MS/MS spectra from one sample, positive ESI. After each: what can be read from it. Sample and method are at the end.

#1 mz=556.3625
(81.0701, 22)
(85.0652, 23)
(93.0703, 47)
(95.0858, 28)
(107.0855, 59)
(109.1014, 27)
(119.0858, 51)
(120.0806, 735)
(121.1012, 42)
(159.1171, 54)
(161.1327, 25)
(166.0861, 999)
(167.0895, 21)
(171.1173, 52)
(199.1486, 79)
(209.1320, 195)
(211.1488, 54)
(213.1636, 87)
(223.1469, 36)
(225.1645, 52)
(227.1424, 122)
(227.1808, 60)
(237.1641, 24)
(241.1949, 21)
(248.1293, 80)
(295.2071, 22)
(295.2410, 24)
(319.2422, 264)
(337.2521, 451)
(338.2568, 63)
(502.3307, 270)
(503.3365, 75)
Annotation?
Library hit: Phe-CA; C33H49NO6; [M+H]+; CC(CCC(=O)NC(Cc1ccccc1)C(=O)O)C1CCC2C3C(O)CC4CC(O)CCC4(C)C3CC(O)C12C. It comes off at 5.3 min.
Fragment ions: 81.0701: C6H9+; 93.0703: C7H9+; 95.0858: C7H11+; 107.0855: C8H11+; 109.1014: C8H13+; 119.0858: C9H11+; 120.0806: C8H10N+ phenylalanine immonium; 121.1012: C9H13+; 159.1171: C12H15+; 161.1327: C12H17+; 166.0861: C9H12NO2+; 171.1173: C13H15+; 199.1486: C15H19+; 209.1320: C16H17+; 211.1488: C16H19+; 213.1636: C16H21+; 223.1469: C17H19+; 225.1645: C17H21+; 227.1424: C16H19O+; 237.1641: C18H21+; 241.1949: C18H25+; 295.2410: C22H31+; 319.2422: C24H31+; 337.2521: C24H33O+; 502.3307: C33H44NO3+

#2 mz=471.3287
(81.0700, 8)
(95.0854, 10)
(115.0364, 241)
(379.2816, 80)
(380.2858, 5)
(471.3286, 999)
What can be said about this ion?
Likely formula C24H48O7 ([M+Na]+, ion C24H48NaO7+). (p = 0.90). It comes off at 5.4 min.
Fragment ions: 95.0854: C7H11+; 115.0364: C3H8NaO3+; 379.2816: C21H40NaO4+; 471.3286: C24H48NaO7+ precursor

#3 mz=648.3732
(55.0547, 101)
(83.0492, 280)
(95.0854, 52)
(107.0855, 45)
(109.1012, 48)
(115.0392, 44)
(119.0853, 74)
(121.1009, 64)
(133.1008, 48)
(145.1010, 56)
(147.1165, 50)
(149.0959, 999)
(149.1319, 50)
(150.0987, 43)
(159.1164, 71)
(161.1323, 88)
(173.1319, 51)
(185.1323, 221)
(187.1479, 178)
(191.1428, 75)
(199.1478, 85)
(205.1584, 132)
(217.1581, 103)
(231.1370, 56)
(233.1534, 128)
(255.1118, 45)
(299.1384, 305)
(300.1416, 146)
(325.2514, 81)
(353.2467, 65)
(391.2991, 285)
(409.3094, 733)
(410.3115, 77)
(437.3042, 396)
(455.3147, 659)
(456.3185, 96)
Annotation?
Likely formula C35H50O10 ([M+NH4]+, ion C35H54NO10+). (p = 0.94). It comes off at 5.4 min.
Fragment ions: 55.0547: C4H7+; 83.0492: C5H7O+; 95.0854: C7H11+; 107.0855: C8H11+; 109.1012: C8H13+; 115.0392: C5H7O3+; 119.0853: C9H11+; 121.1009: C9H13+; 133.1008: C10H13+; 145.1010: C11H13+; 147.1165: C11H15+; 149.0959: C10H13O+; 149.1319: C11H17+; 159.1164: C12H15+; 161.1323: C12H17+; 173.1319: C13H17+; 185.1323: C14H17+; 187.1479: C14H19+; 191.1428: C13H19O+; 199.1478: C15H19+; 205.1584: C14H21O+; 217.1581: C15H21O+; 231.1370: C15H19O2+; 233.1534: C15H21O2+; 325.2514: C23H33O+; 353.2467: C24H33O2+; 391.2991: C28H39O+; 409.3094: C28H41O2+; 437.3042: C29H41O3+; 455.3147: C29H43O4+

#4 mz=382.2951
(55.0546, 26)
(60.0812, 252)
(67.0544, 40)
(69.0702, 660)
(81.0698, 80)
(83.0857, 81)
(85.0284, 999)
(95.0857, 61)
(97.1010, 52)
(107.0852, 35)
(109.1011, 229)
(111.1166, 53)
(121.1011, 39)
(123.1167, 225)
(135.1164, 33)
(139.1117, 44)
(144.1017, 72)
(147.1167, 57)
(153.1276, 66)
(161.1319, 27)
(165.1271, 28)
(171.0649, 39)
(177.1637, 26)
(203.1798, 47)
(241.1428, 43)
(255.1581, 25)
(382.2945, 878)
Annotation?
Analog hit: CAR 18:2 | [M+H]+ | delta -42.0470 | -C3H6. Likely C22H39NO4, observed as [M+H]+. Most simply C3H6 fewer (shorter chain), position undetermined. The scaffold is a hypothesis. It comes off at 5.4 min.
Fragment ions: 55.0546: C4H7+; 60.0812: C3H10N+; 67.0544: C5H7+; 69.0702: C5H9+; 81.0698: C6H9+; 83.0857: C6H11+; 85.0284: C4H5O2+; 95.0857: C7H11+; 97.1010: C7H13+; 109.1011: C8H13+; 111.1166: C8H15+; 121.1011: C9H13+; 123.1167: C9H15+; 144.1017: C7H14NO2+; 147.1167: C11H15+; 161.1319: C12H17+; 203.1798: C15H23+; 382.2945: C22H40NO4+ precursor

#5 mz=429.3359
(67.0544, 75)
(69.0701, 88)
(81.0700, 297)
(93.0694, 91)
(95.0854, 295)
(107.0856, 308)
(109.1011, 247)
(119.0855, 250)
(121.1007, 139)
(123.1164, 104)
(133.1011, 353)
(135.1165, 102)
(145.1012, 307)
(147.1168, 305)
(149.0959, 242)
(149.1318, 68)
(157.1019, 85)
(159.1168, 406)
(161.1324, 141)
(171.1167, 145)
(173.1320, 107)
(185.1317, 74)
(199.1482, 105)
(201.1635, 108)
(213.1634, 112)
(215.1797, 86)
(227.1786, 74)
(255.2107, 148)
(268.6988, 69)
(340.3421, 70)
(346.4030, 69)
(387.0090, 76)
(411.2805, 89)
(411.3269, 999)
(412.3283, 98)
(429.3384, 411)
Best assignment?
The ion is C28H45O3+. (p = 1.00). It comes off at 5.5 min.
Fragment ions: 67.0544: C5H7+; 69.0701: C5H9+; 81.0700: C6H9+; 93.0694: C7H9+; 95.0854: C7H11+; 107.0856: C8H11+; 109.1011: C8H13+; 119.0855: C9H11+; 121.1007: C9H13+; 123.1164: C9H15+; 133.1011: C10H13+; 135.1165: C10H15+; 145.1012: C11H13+; 147.1168: C11H15+; 149.0959: C10H13O+; 149.1318: C11H17+; 157.1019: C12H13+; 159.1168: C12H15+; 161.1324: C12H17+; 171.1167: C13H15+; 173.1320: C13H17+; 185.1317: C14H17+; 199.1482: C15H19+; 201.1635: C15H21+; 213.1634: C16H21+; 215.1797: C16H23+; 227.1786: C17H23+; 255.2107: C19H27+; 411.3269: C28H43O2+; 429.3384: C28H45O3+ precursor

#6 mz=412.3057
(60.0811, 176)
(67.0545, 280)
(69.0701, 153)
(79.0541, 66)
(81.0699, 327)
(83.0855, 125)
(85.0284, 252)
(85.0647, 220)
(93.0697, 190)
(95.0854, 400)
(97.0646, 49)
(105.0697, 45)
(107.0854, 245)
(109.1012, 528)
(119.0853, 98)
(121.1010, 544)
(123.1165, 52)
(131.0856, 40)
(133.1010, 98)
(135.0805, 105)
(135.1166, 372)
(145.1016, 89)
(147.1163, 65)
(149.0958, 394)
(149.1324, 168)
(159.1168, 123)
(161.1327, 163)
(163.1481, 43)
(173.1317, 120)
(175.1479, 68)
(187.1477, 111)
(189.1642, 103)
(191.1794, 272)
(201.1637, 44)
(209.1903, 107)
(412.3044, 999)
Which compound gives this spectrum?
Level 3: CAR 16:2;O | C23H41NO5 | [M+H]+. It comes off at 5.5 min.
Fragment ions: 60.0811: C3H10N+; 67.0545: C5H7+; 69.0701: C5H9+; 79.0541: C6H7+; 81.0699: C6H9+; 83.0855: C6H11+; 85.0284: C4H5O2+; 85.0647: C5H9O+; 93.0697: C7H9+; 95.0854: C7H11+; 97.0646: C6H9O+; 105.0697: C8H9+; 107.0854: C8H11+; 109.1012: C8H13+; 119.0853: C9H11+; 121.1010: C9H13+; 123.1165: C9H15+; 131.0856: C10H11+; 133.1010: C10H13+; 135.0805: C9H11O+; 135.1166: C10H15+; 145.1016: C11H13+; 147.1163: C11H15+; 149.0958: C10H13O+; 149.1324: C11H17+; 159.1168: C12H15+; 161.1327: C12H17+; 163.1481: C12H19+; 173.1317: C13H17+; 175.1479: C13H19+; 187.1477: C14H19+; 189.1642: C14H21+; 191.1794: C14H23+; 201.1637: C15H21+; 209.1903: C14H25O+; 412.3044: C23H42NO5+ precursor

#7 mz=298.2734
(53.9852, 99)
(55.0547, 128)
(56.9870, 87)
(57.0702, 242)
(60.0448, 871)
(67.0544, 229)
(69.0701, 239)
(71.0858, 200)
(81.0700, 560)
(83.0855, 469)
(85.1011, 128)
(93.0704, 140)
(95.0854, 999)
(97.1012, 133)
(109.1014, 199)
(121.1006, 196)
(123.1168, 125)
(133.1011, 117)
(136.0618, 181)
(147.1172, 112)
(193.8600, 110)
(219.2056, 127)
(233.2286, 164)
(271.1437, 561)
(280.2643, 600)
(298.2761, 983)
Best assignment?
Unassigned. It comes off at 5.5 min.

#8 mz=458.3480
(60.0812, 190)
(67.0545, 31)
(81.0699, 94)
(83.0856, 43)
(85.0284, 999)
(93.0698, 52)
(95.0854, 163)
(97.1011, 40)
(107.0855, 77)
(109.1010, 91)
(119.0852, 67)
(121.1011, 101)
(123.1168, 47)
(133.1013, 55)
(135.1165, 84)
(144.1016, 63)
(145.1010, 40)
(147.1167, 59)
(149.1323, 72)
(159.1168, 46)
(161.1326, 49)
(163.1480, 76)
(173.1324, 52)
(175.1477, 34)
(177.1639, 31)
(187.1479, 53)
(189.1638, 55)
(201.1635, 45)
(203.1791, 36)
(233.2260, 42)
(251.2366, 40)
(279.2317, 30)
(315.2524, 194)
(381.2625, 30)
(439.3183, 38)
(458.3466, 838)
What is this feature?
Fragments are those of a acylcarnitine. Mass fits CAR 18:1;O2, C25H47NO6, as [M+H]+. It comes off at 5.5 min.
Fragment ions: 60.0812: C3H10N+; 81.0699: C6H9+; 83.0856: C6H11+; 85.0284: C4H5O2+; 93.0698: C7H9+; 95.0854: C7H11+; 97.1011: C7H13+; 107.0855: C8H11+; 109.1010: C8H13+; 119.0852: C9H11+; 121.1011: C9H13+; 123.1168: C9H15+; 133.1013: C10H13+; 135.1165: C10H15+; 144.1016: C7H14NO2+; 145.1010: C11H13+; 147.1167: C11H15+; 149.1323: C11H17+; 159.1168: C12H15+; 161.1326: C12H17+; 163.1480: C12H19+; 173.1324: C13H17+; 187.1479: C14H19+; 189.1638: C14H21+; 201.1635: C15H21+; 233.2260: C17H29+; 251.2366: C17H31O+; 315.2524: C18H35O4+; 458.3466: C25H48NO6+ precursor

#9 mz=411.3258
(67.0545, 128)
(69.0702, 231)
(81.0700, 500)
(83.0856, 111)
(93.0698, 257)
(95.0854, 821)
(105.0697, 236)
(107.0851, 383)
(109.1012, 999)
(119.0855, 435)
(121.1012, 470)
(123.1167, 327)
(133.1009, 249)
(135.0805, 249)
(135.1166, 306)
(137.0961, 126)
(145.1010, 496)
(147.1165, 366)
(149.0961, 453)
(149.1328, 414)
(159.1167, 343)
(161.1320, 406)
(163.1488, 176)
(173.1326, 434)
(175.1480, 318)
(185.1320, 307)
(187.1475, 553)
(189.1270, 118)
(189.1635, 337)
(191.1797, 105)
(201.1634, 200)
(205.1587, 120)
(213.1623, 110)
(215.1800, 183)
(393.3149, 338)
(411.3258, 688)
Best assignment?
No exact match. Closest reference: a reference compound, CC(=CCCC(C)C1CCC2(C)C3=CCC4C(C)(C)C(=O)CCC4(C)C3CCC12C)C(=O)O ([M+H]+ 455.3520), shifted by -44.0262 (-C2H4O). So [M+H]+ of C28H42O2. The link is tentative. Possibly an in-source product of scan 5. It comes off at 5.5 min.
Fragment ions: 67.0545: C5H7+; 69.0702: C5H9+; 81.0700: C6H9+; 83.0856: C6H11+; 93.0698: C7H9+; 95.0854: C7H11+; 105.0697: C8H9+; 107.0851: C8H11+; 109.1012: C8H13+; 119.0855: C9H11+; 121.1012: C9H13+; 123.1167: C9H15+; 133.1009: C10H13+; 135.1166: C10H15+; 145.1010: C11H13+; 147.1165: C11H15+; 149.0961: C10H13O+; 149.1328: C11H17+; 159.1167: C12H15+; 161.1320: C12H17+; 163.1488: C12H19+; 173.1326: C13H17+; 175.1480: C13H19+; 187.1475: C14H19+; 189.1635: C14H21+; 201.1634: C15H21+; 205.1587: C14H21O+; 215.1800: C16H23+; 393.3149: C28H41O+; 411.3258: C28H43O2+ precursor

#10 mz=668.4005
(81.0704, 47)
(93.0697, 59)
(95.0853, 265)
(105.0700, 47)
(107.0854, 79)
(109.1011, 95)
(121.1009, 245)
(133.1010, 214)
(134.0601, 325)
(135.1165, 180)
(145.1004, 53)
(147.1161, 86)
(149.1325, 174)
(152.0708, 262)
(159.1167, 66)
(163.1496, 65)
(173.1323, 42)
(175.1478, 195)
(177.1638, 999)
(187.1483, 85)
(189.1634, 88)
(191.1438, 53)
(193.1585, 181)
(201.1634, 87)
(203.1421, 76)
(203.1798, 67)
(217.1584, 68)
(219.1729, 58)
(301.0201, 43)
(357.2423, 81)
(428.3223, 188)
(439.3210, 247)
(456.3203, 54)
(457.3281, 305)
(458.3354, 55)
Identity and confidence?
The ion is C35H58NO11+. (p = 0.93). It comes off at 5.5 min.
Fragment ions: 81.0704: C6H9+; 93.0697: C7H9+; 95.0853: C7H11+; 105.0700: C8H9+; 107.0854: C8H11+; 109.1011: C8H13+; 121.1009: C9H13+; 133.1010: C10H13+; 135.1165: C10H15+; 145.1004: C11H13+; 147.1161: C11H15+; 149.1325: C11H17+; 152.0708: C8H10NO2+; 159.1167: C12H15+; 173.1323: C13H17+; 175.1478: C13H19+; 177.1638: C13H21+; 187.1483: C14H19+; 189.1634: C14H21+; 191.1438: C13H19O+; 193.1585: C13H21O+; 201.1634: C15H21+; 203.1421: C14H19O+; 203.1798: C15H23+; 217.1584: C15H21O+; 357.2423: C23H33O3+; 439.3210: C29H43O3+

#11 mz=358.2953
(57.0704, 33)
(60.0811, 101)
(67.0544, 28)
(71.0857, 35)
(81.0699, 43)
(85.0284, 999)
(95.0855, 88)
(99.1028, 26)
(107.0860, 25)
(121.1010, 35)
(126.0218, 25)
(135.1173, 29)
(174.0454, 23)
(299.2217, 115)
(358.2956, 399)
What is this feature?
Fragments are those of a acylcarnitine. Mass fits CAR 13:0, C20H39NO4, as [M+H]+. It comes off at 5.6 min.
Fragment ions: 60.0811: C3H10N+; 81.0699: C6H9+; 85.0284: C4H5O2+; 95.0855: C7H11+; 299.2217: C17H31O4+; 358.2956: C20H40NO4+ precursor

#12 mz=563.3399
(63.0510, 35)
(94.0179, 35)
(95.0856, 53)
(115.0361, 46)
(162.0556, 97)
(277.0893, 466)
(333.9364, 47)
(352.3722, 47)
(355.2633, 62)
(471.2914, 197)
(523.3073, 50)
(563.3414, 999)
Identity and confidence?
Not annotated. It comes off at 5.6 min.

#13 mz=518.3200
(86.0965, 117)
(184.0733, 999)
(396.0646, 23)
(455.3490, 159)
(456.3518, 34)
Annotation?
Unassigned. It comes off at 5.7 min.

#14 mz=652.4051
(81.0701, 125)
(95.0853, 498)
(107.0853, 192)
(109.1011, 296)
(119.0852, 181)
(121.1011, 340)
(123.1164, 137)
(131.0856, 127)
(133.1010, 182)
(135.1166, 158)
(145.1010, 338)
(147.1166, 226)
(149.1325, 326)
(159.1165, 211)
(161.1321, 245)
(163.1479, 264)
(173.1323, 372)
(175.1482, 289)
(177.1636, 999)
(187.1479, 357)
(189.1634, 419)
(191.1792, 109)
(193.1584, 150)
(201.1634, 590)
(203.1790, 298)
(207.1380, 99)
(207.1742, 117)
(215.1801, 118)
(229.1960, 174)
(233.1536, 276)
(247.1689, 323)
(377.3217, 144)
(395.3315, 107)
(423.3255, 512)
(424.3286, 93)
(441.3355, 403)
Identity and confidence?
Likely formula C35H54O10 ([M+NH4]+, ion C35H58NO10+). (p = 0.99). It comes off at 5.7 min.
Fragment ions: 81.0701: C6H9+; 95.0853: C7H11+; 107.0853: C8H11+; 109.1011: C8H13+; 119.0852: C9H11+; 121.1011: C9H13+; 123.1164: C9H15+; 131.0856: C10H11+; 133.1010: C10H13+; 135.1166: C10H15+; 145.1010: C11H13+; 147.1166: C11H15+; 149.1325: C11H17+; 159.1165: C12H15+; 161.1321: C12H17+; 163.1479: C12H19+; 173.1323: C13H17+; 175.1482: C13H19+; 177.1636: C13H21+; 187.1479: C14H19+; 189.1634: C14H21+; 191.1792: C14H23+; 193.1584: C13H21O+; 201.1634: C15H21+; 203.1790: C15H23+; 207.1380: C13H19O2+; 207.1742: C14H23O+; 215.1801: C16H23+; 233.1536: C15H21O2+; 247.1689: C16H23O2+; 395.3315: C28H43O+; 423.3255: C29H43O2+; 441.3355: C29H45O3+

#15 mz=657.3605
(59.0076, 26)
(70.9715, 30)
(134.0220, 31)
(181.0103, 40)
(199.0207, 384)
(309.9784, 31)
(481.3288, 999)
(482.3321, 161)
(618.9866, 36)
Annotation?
Likely formula C35H54O10 ([M+Na]+, ion C35H54NaO10+). (p = 0.98). It comes off at 5.7 min.
Fragment ions: 181.0103: C6H6NaO5+; 199.0207: C6H8NaO6+; 481.3288: C29H46NaO4+

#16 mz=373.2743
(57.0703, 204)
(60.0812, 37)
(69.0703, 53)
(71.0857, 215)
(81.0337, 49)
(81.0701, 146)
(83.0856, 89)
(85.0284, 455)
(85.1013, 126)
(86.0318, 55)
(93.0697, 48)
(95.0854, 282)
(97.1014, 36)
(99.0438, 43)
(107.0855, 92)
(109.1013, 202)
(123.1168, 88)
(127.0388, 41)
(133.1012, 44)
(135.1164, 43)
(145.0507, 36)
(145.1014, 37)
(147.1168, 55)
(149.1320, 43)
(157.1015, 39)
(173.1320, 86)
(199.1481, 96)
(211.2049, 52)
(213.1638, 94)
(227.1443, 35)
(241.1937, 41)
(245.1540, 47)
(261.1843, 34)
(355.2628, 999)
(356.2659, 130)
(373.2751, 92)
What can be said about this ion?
The ion is C24H37O3+. Class: Steroids and steroid derivatives. (p = 1.00). It comes off at 5.7 min.
Fragment ions: 57.0703: C4H9+; 69.0703: C5H9+; 71.0857: C5H11+; 81.0337: C5H5O+; 81.0701: C6H9+; 83.0856: C6H11+; 85.0284: C4H5O2+; 85.1013: C6H13+; 93.0697: C7H9+; 95.0854: C7H11+; 99.0438: C5H7O2+; 107.0855: C8H11+; 109.1013: C8H13+; 123.1168: C9H15+; 127.0388: C6H7O3+; 133.1012: C10H13+; 135.1164: C10H15+; 147.1168: C11H15+; 149.1320: C11H17+; 173.1320: C13H17+; 199.1481: C15H19+; 211.2049: C14H27O+; 213.1638: C16H21+; 245.1540: C16H21O2+; 355.2628: C24H35O2+; 373.2751: C24H37O3+ precursor

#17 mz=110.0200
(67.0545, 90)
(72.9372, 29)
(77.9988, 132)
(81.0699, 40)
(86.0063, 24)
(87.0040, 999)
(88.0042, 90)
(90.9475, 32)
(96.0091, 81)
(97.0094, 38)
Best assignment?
Not annotated. It comes off at 5.7 min.

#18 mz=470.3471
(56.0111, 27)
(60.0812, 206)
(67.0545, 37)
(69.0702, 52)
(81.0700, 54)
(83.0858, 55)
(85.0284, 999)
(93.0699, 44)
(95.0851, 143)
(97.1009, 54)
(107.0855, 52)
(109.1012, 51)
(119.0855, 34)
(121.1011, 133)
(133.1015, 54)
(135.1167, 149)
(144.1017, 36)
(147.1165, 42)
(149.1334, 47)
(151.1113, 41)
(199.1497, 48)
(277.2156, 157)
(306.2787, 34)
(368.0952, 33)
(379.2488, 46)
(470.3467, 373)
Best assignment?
CAR 19:2;O2, C26H47NO6, [M+H]+; acylcarnitine by its class-specific fragments. Only the carbons, unsaturation and extra oxygens of the chain are known. It comes off at 5.9 min.
Fragment ions: 60.0812: C3H10N+; 69.0702: C5H9+; 81.0700: C6H9+; 83.0858: C6H11+; 85.0284: C4H5O2+; 93.0699: C7H9+; 95.0851: C7H11+; 97.1009: C7H13+; 107.0855: C8H11+; 109.1012: C8H13+; 121.1011: C9H13+; 133.1015: C10H13+; 135.1167: C10H15+; 147.1165: C11H15+; 151.1113: C10H15O+; 277.2156: C18H29O2+; 470.3467: C26H48NO6+ precursor

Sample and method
Sample origin: Mus musculus
MS platform: Q Exactive
Study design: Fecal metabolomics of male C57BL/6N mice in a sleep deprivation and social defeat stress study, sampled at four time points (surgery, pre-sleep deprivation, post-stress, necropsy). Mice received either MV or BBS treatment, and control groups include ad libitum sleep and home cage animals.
Material: stool
Strain: C57BL/6N
Extract: methanol-water (1:1)
Sleep: sleep deprivation
Latitude and longitude as deposited: 42.06 N, 87.67 W
Time: necropsy
Treatment: MV
Method: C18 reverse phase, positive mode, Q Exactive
Project: ONR Primary - Stool
Tags: sleep, GNPS, ONR, Stool, Metabolomics
